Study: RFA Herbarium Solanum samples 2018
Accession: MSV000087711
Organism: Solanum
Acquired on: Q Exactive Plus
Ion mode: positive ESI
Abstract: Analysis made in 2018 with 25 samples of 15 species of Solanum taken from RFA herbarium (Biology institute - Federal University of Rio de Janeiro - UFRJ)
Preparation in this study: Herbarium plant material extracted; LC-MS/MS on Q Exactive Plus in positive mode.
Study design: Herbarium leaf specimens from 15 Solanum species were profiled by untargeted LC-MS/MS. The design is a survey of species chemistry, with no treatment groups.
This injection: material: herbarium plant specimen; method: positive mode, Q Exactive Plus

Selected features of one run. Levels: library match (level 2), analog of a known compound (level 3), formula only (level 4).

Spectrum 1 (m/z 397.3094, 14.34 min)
**below 20%** 215.1787 [C16H23+]	379.2985 [C27H39O+ (loss of H2O)]	69.0703 [C5H9+]	283.2413 [C21H31+]	161.1321 [C12H17+]	147.1166 [C11H15+]	181.1220 [C11H17O2+]	109.1013 [C8H13+]	159.1164 [C12H15+]	271.2037	125.0960 [C8H13O+]	81.0703 [C6H9+]	99.0807 [C6H11O+]	97.0649 [C6H9O+]	157.1009 [C12H13+]	115.0754 [C6H11O2+]	135.1165 [C10H15+]	149.1322 [C11H17+]	145.1008 [C11H13+]	171.1166 [C13H15+]	133.1009 [C10H13+]	121.1012 [C9H13+]	143.0852 [C11H11+]	127.1115	213.1635	173.1321
**above 20% of base peak** 397.3090 [precursor]	253.1944 [C19H25+]
Interpretation: The ion is C27H41O2+.

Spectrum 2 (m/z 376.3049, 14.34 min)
**below 20%** 72.0447 [C3H6NO+]	358.2937 [C20H40NO4+ (loss of H2O)]	88.0395 [C3H6NO2+]	96.0445 [C5H6NO+]	76.0399 [C2H6NO2+]	312.2886 [C19H38NO2+ (loss of CH2O2 + H2O)]	310.2735 [C19H36NO2+ (loss of CH6O3)]	282.2794 [C18H36NO+ (loss of C2H6O4)]	74.0602 [C3H8NO+]	204.7623	340.2824	290.8100	235.7691	156.1001
**above 20% of base peak** 376.3061 [precursor]	118.0498 [C4H8NO3+]
Interpretation: Likely formula C20H41NO5 ([M+H]+, ion C20H42NO5+). Class: Carboxylic acids and derivatives.
Structure candidates for C20H41NO5 [M+H]+, most likely first: CCCCCCCCCCCCCCC(O)C(O)C(CO)NCC(=O)O (in silico), p=0.19 | not listed, p=0.81

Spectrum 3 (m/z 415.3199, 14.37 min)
**below 20%** 125.0959 [C8H13O+]	69.0704	157.1008 [C12H13+]	121.1010 [C9H13+]	147.1162 [C11H15+]	159.1165 [C12H15+]	109.1013 [C8H13+]	97.0648	127.1112	115.0750 [C6H11O2+]	107.0851 [C8H11+]	283.2417 [C21H31+]	175.1108 [C12H15O+]	145.1004 [C11H13+]	397.3081	133.1007 [C10H13+]
**above 20% of base peak** 271.2047 [C19H27O+]	415.3195 [precursor]	253.1943 [C19H25+]
Interpretation: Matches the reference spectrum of diosgenin. Formula C27H42O3, ion [M+H]+, structure CC1CCC2(OC1)OC1CC3C4CC=C5CC(O)CCC5(C)C4CCC3(C)C1C2C. Stereochemistry is not determined.

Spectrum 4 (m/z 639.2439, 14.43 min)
**below 20%** 589.2050 [C34H29N4O6+ (loss of CH6O2)]	545.2159	515.2062	571.1958 [C34H27N4O5+ (loss of CH8O3)]	201.7939	569.3966	218.2619	141.9865
**above 20% of base peak** 639.2432 [precursor]	561.2117 [C33H29N4O5+ (loss of C2H6O3)]	621.2332 [C35H33N4O7+ (loss of H2O)]
Interpretation: Likely formula C35H34N4O8 ([M+H]+, ion C35H35N4O8+). Class: Tetrapyrroles and derivatives.

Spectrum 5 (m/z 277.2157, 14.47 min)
**below 20%** 93.0701 [C7H9+]	107.0857 [C8H11+]	149.1322 [C11H17+]	79.0545 [C6H7+]	95.0858 [C7H11+]	81.0702 [C6H9+]	109.1014 [C8H13+]	133.1011 [C10H13+]	67.0547 [C5H7+]	259.2050 [C18H27O+ (loss of H2O)]	69.0703 [C5H9+]	147.1163 [C11H15+]	83.0858 [C6H11+]	119.0853 [C9H11+]	163.1478 [C12H19+]	161.1321 [C12H17+]	165.1269 [C11H17O+]	235.1688 [C15H23O2+ (loss of C3H6)]	221.1530 [C14H21O2+ (loss of C4H8)]	97.1012 [C7H13+]	207.1379 [C13H19O2+ (loss of C5H10)]	55.0547 [C4H7+]	241.1945 [C18H25+ (loss of 2 H2O)]	173.1325 [C13H17+]	123.1165 [C9H15+]
**above 20% of base peak** 277.2155 [precursor]	135.1165 [C10H15+]	121.1010 [C9H13+]
Interpretation: The ion is C18H29O2+.

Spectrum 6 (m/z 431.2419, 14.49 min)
**below 20%** 293.2107 [C18H29O3+]	133.1009 [C10H13+]	413.2310 [C25H33O5+ (loss of H2O)]	81.0701 [C6H9+]	431.2415 [precursor]	257.1896 [C18H25O+]	119.0855 [C9H11+]	147.1166 [C11H15+]	95.0858 [C7H11+]	235.1694 [C15H23O2+]	67.0546 [C5H7+]	105.0699 [C8H9+]	93.0702 [C7H9+]	139.0386 [C7H7O3+]	145.1009 [C11H13+]	131.0855 [C10H11+]	159.1166 [C12H15+]	135.1162	109.0646	163.1130	217.1584	149.0958	247.2033	107.0854	109.1008	161.1318
**above 20% of base peak** 121.0283 [C7H5O2+]	275.1997 [C18H27O2+]
Interpretation: The ion is C25H35O6+.

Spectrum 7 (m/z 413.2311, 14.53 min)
**below 20%** 133.1009 [C10H13+]	119.0855 [C9H11+]	105.0700 [C8H9+]	81.0702 [C6H9+]	109.0650 [C7H9O+]	147.1165 [C11H15+]	257.1909	145.1010	159.1167	395.2201	95.0856	67.0546	121.1010	83.0858	91.0545	163.1118	239.1787	107.0857	131.0853
**above 20% of base peak** 121.0283 [C7H5O2+]	275.1997 [C18H27O2+]	413.2308 [precursor]
Interpretation: The ion is C25H33O5+.

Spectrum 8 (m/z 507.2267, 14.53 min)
**below 20%** 105.0334 [C7H5O+ benzoyl]	224.1064 [C15H14NO+]	252.1012 [C16H14NO2+]	117.0699 [C9H9+]	134.0963 [C9H12N+]	122.0596
**above 20% of base peak** 238.1219 [C16H16NO+]	256.1324 [C16H18NO2+]
Interpretation: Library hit: Asperphenamate; C32H30N2O4; [M+H]+; O=C(NC(COC(=O)C(Cc1ccccc1)NC(=O)c1ccccc1)Cc1ccccc1)c1ccccc1. Stereochemistry is not determined.

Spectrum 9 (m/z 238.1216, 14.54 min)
**below 20%** 117.0698 [C9H9+]	105.0335 [C7H5O+]	122.0600 [C7H8NO+]	79.0544 [C6H7+]
**above 20% of base peak** 238.1219 [precursor]
Interpretation: The ion is C16H16NO+. Possibly formed in the source.

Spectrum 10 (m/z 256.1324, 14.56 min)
**below 20%** 238.1219 [C16H16NO+ (loss of H2O)]	239.1476	239.1071 [C16H15O2+ (loss of NH3)]	89.0599	133.0857	122.0599 [C7H8NO+]
**above 20% of base peak** 105.0335 [C7H5O+]	117.0698 [C9H9+]	256.1324 [precursor]	134.0961 [C9H12N+]	91.0544 [C7H7+]
Interpretation: The ion is C16H18NO2+. Possibly formed in the source.

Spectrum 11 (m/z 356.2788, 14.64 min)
**below 20%** 332.9136	318.2378	59.0609	299.7216	114.0547	204.9605
**above 20% of base peak** 118.0498 [C4H8NO3+]	356.2784 [precursor]	72.0448 [C3H6NO+]
Interpretation: The ion is C20H38NO4+.

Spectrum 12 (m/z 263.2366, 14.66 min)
**below 20%** 123.1168 [C9H15+]	67.0547 [C5H7+]	121.1012 [C9H13+]	163.1476 [C12H19+]	135.1168 [C10H15+]	97.1012 [C7H13+]	137.1319 [C10H17+]	149.1320 [C11H17+]	147.1164 [C11H15+]	133.1008 [C10H13+]	107.0856 [C8H11+]	175.1475 [C13H19+ (loss of C5H12O)]	69.0702 [C5H9+]	161.1320 [C12H17+]	57.0704 [C4H9+]	151.1476 [C11H19+]	119.0854 [C9H11+]	165.1635 [C12H21+ (loss of C6H10O)]	83.0857 [C6H11+]	93.0699 [C7H9+]	71.0859 [C5H11+]	99.0805 [C6H11O+]	79.0543 [C6H7+]
**above 20% of base peak** 263.2361 [precursor]	95.0857 [C7H11+]	245.2256 [C18H29+ (loss of H2O)]	81.0702 [C6H9+]	109.1012 [C8H13+]
Interpretation: The ion is C18H31O+. Class: Fatty Acyls.

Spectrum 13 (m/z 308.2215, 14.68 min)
**below 20%** 164.1064 [C10H14NO+]	71.0859 [C5H11+]	68.0892	189.1116	99.0806 [C6H11O+]	125.0962 [C8H13O+]	267.0675	262.2155 [C17H28NO+ (loss of CH2O2)]	220.1329 [C13H18NO2+ (loss of C5H12O)]	107.0855 [C8H11+]	138.1278 [C9H16N+]	59.9654	153.0905 [C9H13O2+]	68.0859	290.1783	272.2012	67.0548	53.9096	62.9799
**above 20% of base peak** 308.2209 [precursor]	290.2108 [C18H28NO2+ (loss of H2O)]	192.1378 [C12H18NO+]
Interpretation: Likely formula C18H29NO3 ([M+H]+, ion C18H30NO3+).
Structure candidates for C18H29NO3 [M+H]+, most likely first: CCCCCc1ccc(C(=O)CCCCCCCC(=O)O)[nH]1 (in silico), p=0.18 | not listed, p=0.82

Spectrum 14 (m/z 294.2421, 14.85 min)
**below 20%** 151.1116 [C10H15O+]	107.0859 [C8H11+]	153.0910 [C9H13O2+]	125.0959 [C8H13O+]	259.2048 [C18H27O+ (loss of H2O + NH3)]	161.1319 [C12H17+]	149.1321 [C11H17+]	95.0856 [C7H11+]	241.1937 [C18H25+ (loss of 2 H2O + NH3)]	81.0700 [C6H9+]	109.1012 [C8H13+]	231.2103 [C17H27+ (loss of CH5NO2)]	142.1218 [C8H16NO+]	67.0545 [C5H7+]	95.0493 [C6H7O+]	93.0698 [C7H9+]	121.1011 [C9H13+]	97.1012 [C7H13+]	135.0801 [C9H11O+]	135.1163 [C10H15+]	69.0703 [C5H9+]	210.1846 [C13H24NO+ (loss of C5H8O)]	133.1007 [C10H13+]	276.2306	249.2202 [C17H29O+ (loss of CH3NO)]
**above 20% of base peak** 170.1171 [C9H16NO2+]	277.2153 [C18H29O2+ (loss of NH3)]	294.2424 [precursor]
Interpretation: The ion is C18H32NO2+. Class: Fatty Acyls.

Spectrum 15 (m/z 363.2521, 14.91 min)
**below 20%** 135.1165 [C10H15+]	191.1059 [C12H15O2+]	153.1272 [C10H17O+]	317.2476 [C21H33O2+ (loss of CH2O2)]	203.1425 [C14H19O+]	165.1267 [C11H17O+]	97.0648 [C6H9O+]	177.1266 [C12H17O+]	69.0702	199.1324	68.0839	95.0857	107.0856	67.0546	163.1115	81.0700	93.0703	85.0647	121.1010
**above 20% of base peak** 345.2414 [C22H33O3+ (loss of H2O)]	363.2516 [precursor]	217.1428 [C11H21O4+]
Interpretation: The ion is C22H35O4+. Class: Organooxygen compounds.

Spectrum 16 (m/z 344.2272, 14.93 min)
**below 20%** 177.1114 [C8H17O4+]	344.2270 [precursor]	283.2802	221.1377	239.1472
**above 20% of base peak** 327.2003 [C14H31O8+ (loss of NH3)]	89.0599 [C4H9O2+]	133.0857 [C6H13O3+]
Interpretation: C14H30O8, seen as [M+NH4]+; assigned to heptaethylene glycol, OCCOCCOCCOCCOCCOCCOCCO. Class: Organooxygen compounds.
Structure candidates for C14H30O8 [M+NH4]+, most likely first: heptaethylene glycol, OCCOCCOCCOCCOCCOCCOCCO, p=0.93 | not listed, p=0.07

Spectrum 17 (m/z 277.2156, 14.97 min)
**below 20%** 93.0700 [C7H9+]	81.0702 [C6H9+]	107.0854 [C8H11+]	67.0547 [C5H7+]	95.0856 [C7H11+]	149.1318 [C11H17+]	259.2052 [C18H27O+ (loss of H2O)]	79.0544 [C6H7+]	109.1011 [C8H13+]	177.1268 [C12H17O+]	195.1377 [C12H19O2+ (loss of C6H10)]	241.1932	181.1217 [C11H17O2+ (loss of C7H12)]	147.1162 [C11H15+]	133.1011 [C10H13+]	83.0858 [C6H11+]	175.1478 [C13H19+]	165.1274 [C11H17O+]	145.1009 [C11H13+]	163.1472 [C12H19+]	91.0543 [C7H7+]	163.1113 [C11H15O+]	151.1110 [C10H15O+]	159.1162 [C12H15+]	97.1013 [C7H13+]
**above 20% of base peak** 277.2154 [precursor]	121.1010 [C9H13+]	135.1164 [C10H15+]
Interpretation: The ion is C18H29O2+. Class: Fatty Acyls.

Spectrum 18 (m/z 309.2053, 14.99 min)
**below 20%** 179.1062	165.0906	171.1012	245.1895 [C17H25O+ (loss of CH2O2 + H2O)]	107.0856 [C8H11+]	67.0547	263.1999 [C17H27O2+ (loss of CH2O2)]	109.1011 [C8H13+]	153.0905	135.0803 [C9H11O+]	309.2052 [precursor]	125.0959 [C8H13O+]	273.1846 [C18H25O2+ (loss of 2 H2O)]	151.1114 [C10H15O+]	93.0701 [C7H9+]	177.1270 [C12H17O+]	99.0806 [C6H11O+]	193.1223
**above 20% of base peak** 291.1945 [C18H27O3+ (loss of H2O)]
Interpretation: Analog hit: FA 18:3;O2 | [M+H]+ | delta -2.0157 | -H2. Likely C18H28O4, observed as [M+H]+. Treat the relationship as a lead only.

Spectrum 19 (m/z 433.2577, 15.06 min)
**below 20%** 137.0958 [C9H13O+]	249.2210 [C17H29O+]	121.1010	415.2474	231.2095	433.2577 [precursor]	81.0700	139.1110	123.0805	69.0703	89.0600	109.1012
**above 20% of base peak** 121.0283 [C7H5O2+]	277.2154 [C18H29O2+]	295.2258 [C18H31O3+]
Interpretation: Ion formula probably C25H37O6+.

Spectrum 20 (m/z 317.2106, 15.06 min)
**below 20%** 253.1945 [C19H25+ (loss of CH2O2 + H2O)]	109.1011 [C8H13+]	149.0957 [C10H13O+]	145.1008 [C11H13+]	96.9961
**above 20% of base peak** 317.2102 [precursor]	271.2047 [C19H27O+ (loss of CH2O2)]	299.1998 [C20H27O2+ (loss of H2O)]
Interpretation: Likely formula C20H28O3 ([M+H]+, ion C20H29O3+).
Structure candidates for C20H28O3 [M+H]+, most likely first: CC(C)C1=CCC2C(=CCC3C(C)(C(=O)O)CCCC23C)C1=O, p=0.09 | C=CC1(C)CC2CCC3C(C)(C(=O)O)CCCC3(C)C2=CC1=O, p=0.08 | 7-oxo-13-epi-pimara-8,15-dien-18-oic acid, C=CC1(C)CCC2=C(C1)C(=O)CC1C(C)(C(=O)O)CCCC21C, p=0.08 | Gibberellin A12 aldehyde, C=C1CC23CC1CCC2C1(C)CCCC(C)(C(=O)O)C1C3C=O, p=0.04 | CC(C)C1=CC2=CCC3C(C)(C(=O)O)CCCC3(C)C2CC1=O, p=0.04 | not listed, p=0.67

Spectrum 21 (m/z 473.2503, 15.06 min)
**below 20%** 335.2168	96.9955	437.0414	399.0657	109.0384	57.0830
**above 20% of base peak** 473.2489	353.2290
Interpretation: Unknown.

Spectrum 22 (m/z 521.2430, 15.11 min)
**below 20%** 266.1170 [C17H16NO2+]	119.0488 [C8H7O+]	117.0697 [C9H9+]	105.0337 [C7H5O+]	122.0599	89.0598	103.0854	106.9764	51.9399	115.9366	150.1547
**above 20% of base peak** 238.1218 [C16H16NO+]	256.1321 [C16H18NO2+]
Interpretation: The ion is C33H33N2O4+. Class: Carboxylic acids and derivatives.
